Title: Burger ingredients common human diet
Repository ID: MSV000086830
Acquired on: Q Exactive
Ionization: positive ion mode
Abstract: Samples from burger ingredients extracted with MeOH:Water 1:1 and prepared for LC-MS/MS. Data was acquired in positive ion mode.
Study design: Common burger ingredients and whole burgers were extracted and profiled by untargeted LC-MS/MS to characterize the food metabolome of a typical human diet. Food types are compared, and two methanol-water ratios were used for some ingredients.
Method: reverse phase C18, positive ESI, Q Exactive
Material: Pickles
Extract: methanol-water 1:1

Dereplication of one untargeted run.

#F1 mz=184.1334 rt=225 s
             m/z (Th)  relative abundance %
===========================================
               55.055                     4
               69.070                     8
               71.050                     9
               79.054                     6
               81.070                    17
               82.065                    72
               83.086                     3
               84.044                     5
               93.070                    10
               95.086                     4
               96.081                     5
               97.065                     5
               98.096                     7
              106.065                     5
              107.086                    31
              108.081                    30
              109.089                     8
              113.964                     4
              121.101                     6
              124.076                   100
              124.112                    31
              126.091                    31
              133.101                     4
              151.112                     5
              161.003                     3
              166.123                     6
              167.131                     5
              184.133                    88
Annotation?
Composition C10H18NO2+; not identified further. Estimated probability 1.00.
Assigned peaks: 184.133 precursor; 166.123 C10H16NO+ loss of H2O; 126.091 C7H12NO+ loss of C3H6O; 124.112 C8H14N+ loss of C2H4O2; 124.076 C7H10NO+ loss of C3H8O; 108.081 C7H10N+ loss of C3H8O2; 107.086 C8H11+ loss of C2H7NO2; 106.065 C7H8N+ loss of C3H10O2; 98.096 C6H12N+ loss of C4H6O2; 97.065 C6H9O+ loss of C4H9NO; 96.081 C6H10N+ loss of C4H8O2; 95.086 C7H11+ loss of C3H7NO2; 93.070 C7H9+ loss of C3H9NO2; 84.044 C4H6NO+ loss of C6H12O; 82.065 C5H8N+ loss of C5H10O2; 81.070 C6H9+ loss of C4H9NO2; 79.054 C6H7+ loss of C4H11NO2; 71.050 C4H7O+ loss of C6H11NO; 69.070 C5H9+ loss of C5H9NO2

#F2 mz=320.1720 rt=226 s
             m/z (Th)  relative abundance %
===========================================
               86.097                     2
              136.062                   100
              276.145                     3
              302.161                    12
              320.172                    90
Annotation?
Ion formula probably C15H22N5O3+. Likely class: Imidazopyrimidines. Estimated probability 0.87.
Assigned peaks: 320.172 precursor; 302.161 C15H20N5O2+ loss of H2O; 136.062 C5H6N5+ loss of C10H16O3

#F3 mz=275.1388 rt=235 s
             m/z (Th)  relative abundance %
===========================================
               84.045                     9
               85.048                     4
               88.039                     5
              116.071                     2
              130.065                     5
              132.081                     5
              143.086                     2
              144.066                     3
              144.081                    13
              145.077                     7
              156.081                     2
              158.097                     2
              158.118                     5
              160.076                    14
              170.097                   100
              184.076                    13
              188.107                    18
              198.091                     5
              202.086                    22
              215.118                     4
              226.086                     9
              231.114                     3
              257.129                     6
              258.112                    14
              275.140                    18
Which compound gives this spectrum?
Likely formula C15H18N2O3 ([M+H]+, ion C15H19N2O3+). Estimated probability 0.95.
Assigned peaks: 275.140 precursor; 258.112 C15H16NO3+ loss of NH3; 257.129 C15H17N2O2+ loss of H2O; 226.086 C14H12NO2+ loss of CH7NO; 202.086 C12H12NO2+ loss of C3H7NO; 198.091 C13H12NO+ loss of C2H7NO2; 188.107 C12H14NO+ loss of C3H5NO2; 184.076 C12H10NO+ loss of C3H9NO2; 170.097 C12H12N+ loss of C3H7NO3; 160.076 C10H10NO+ loss of C5H9NO2; 145.077 C9H9N2+ loss of C6H10O3; 144.081 C10H10N+ loss of C5H9NO3; 132.081 C9H10N+ loss of C6H9NO3; 130.065 C9H8N+ loss of C6H11NO3; 88.039 C3H6NO2+ loss of C12H13NO; 84.045 C4H6NO+ loss of C11H13NO2
Ranked candidates for C15H18N2O3 [M+H]+: COC(=O)C1Cc2c([nH]c3ccccc23)C(C(C)O)N1 (in silico), p=12%; something else, p=88%

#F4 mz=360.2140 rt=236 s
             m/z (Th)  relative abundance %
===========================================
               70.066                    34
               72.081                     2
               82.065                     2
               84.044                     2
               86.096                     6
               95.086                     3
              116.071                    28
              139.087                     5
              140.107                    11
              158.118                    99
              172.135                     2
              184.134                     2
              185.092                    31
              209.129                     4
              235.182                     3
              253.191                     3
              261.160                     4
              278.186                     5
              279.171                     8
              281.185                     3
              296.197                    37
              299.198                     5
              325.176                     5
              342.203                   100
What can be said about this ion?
Likely formula C16H29N3O6 ([M+H]+, ion C16H30N3O6+). Likely class: Carboxylic acids and derivatives. Estimated probability 0.91.
Assigned peaks: 342.203 C16H28N3O5+ loss of H2O; 325.176 C16H25N2O5+ loss of H2O + NH3; 299.198 C15H27N2O4+ loss of CH3NO2; 296.197 C15H26N3O3+ loss of CH2O2 + H2O; 279.171 C15H23N2O3+ loss of CH7NO3; 278.186 C15H24N3O2+ loss of CH6O4; 261.160 C15H21N2O2+ loss of CH9NO4; 209.129 C11H17N2O2+ loss of C5H13NO4; 185.092 C8H13N2O3+ loss of C8H17NO3; 158.118 C8H16NO2+; 140.107 C8H14NO+; 139.087 C7H11N2O+; 116.071 C5H10NO2+; 86.096 C5H12N+; 70.066 C4H8N+

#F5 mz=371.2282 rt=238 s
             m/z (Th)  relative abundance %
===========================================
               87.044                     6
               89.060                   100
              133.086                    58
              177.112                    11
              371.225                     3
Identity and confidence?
[M+H]+ of C16H34O9: Octaethylene glycol, OCCOCCOCCOCCOCCOCCOCCOCCO. Estimated probability 0.92.
Assigned peaks: 371.225 precursor; 177.112 C8H17O4+ loss of C8H18O5; 89.060 C4H9O2+; 87.044 C4H7O2+
Ranked candidates for C16H34O9 [M+H]+: Octaethylene glycol, OCCOCCOCCOCCOCCOCCOCCOCCO, p=92%; something else, p=8%

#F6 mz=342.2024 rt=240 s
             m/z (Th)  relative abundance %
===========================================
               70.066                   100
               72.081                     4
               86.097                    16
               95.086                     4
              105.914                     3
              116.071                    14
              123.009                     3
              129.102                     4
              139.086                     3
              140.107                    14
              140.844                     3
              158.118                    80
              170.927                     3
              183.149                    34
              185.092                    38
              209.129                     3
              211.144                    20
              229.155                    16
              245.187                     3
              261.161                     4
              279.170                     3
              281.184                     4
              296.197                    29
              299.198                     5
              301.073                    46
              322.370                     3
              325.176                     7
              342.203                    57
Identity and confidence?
Composition C16H28N3O5+; not identified further. Likely class: Carboxylic acids and derivatives. Estimated probability 0.95.
Assigned peaks: 342.203 precursor; 325.176 C16H25N2O5+ loss of NH3; 296.197 C15H26N3O3+ loss of CH2O2; 261.161 C15H21N2O2+ loss of CH7NO3; 229.155 C11H21N2O3+ loss of C5H7NO2; 211.144 C11H19N2O2+ loss of C5H9NO3; 185.092 C8H13N2O3+ loss of C8H15NO2; 183.149 C10H19N2O+ loss of C6H9NO4; 158.118 C8H16NO2+ loss of C8H12N2O3; 140.107 C8H14NO+; 116.071 C5H10NO2+; 95.086 C7H11+; 86.097 C5H12N+; 70.066 C4H8N+

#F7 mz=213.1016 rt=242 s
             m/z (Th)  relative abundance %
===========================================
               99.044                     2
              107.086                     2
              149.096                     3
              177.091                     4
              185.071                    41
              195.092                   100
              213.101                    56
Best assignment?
Likely formula C13H12N2O ([M+H]+, ion C13H13N2O+). Estimated probability 0.97.
Assigned peaks: 213.101 precursor; 195.092 C13H11N2+ loss of H2O; 185.071 C11H9N2O+ loss of C2H4
Ranked candidates for C13H12N2O [M+H]+: Cordysinin C, CC(O)c1nccc2c1[nH]c1ccccc12, p=14%; 2-(9H-beta-Carbolin-1-yl)ethanol, OCCc1nccc2c1[nH]c1ccccc12, p=6%; 1-(1H-perimidin-2-yl)ethanol, CC(O)C1=Nc2cccc3cccc(c23)N1, p=4%; 1-(9H-pyrido[3,4-b]indol-3-yl)ethanol, CC(O)c1cc2c(cn1)[nH]c1ccccc12, p=3%; something else, p=73%

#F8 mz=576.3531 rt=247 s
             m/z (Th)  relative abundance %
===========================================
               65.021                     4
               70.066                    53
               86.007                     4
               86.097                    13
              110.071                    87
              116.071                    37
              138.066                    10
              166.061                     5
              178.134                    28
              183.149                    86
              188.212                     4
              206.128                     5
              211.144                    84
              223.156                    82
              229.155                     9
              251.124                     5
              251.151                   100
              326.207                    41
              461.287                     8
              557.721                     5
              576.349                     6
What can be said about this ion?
Likely formula C28H45N7O6 ([M+H]+, ion C28H46N7O6+). Likely class: Polypeptides. Estimated probability 1.00.
Assigned peaks: 576.349 precursor; 461.287 C23H37N6O4+ loss of C5H9NO2; 326.207 C16H28N3O4+; 251.151 C12H19N4O2+; 251.124 C9H19N2O6+; 229.155 C11H21N2O3+; 223.156 C11H19N4O+; 211.144 C11H19N2O2+; 206.128 C11H16N3O+; 188.212 C10H26N3+; 183.149 C10H19N2O+; 178.134 C10H16N3+; 166.061 C7H8N3O2+; 138.066 C6H8N3O+; 116.071 C5H10NO2+; 110.071 C5H8N3+; 86.097 C5H12N+; 70.066 C4H8N+
Ranked candidates for C28H45N7O6 [M+H]+: CC(C)CC(NC(=O)C1CCCN1C(=O)C(CC(C)C)NC(=O)C(N)Cc1cnc[nH]1)C(=O)N1CCCC1C(=O)O, p=30%; CC(C)CC(N)C(=O)NC(Cc1cnc[nH]1)C(=O)N1CCCC1C(=O)NC(CC(C)C)C(=O)N1CCCC1C(=O)O (in silico), p=4%; something else, p=66%
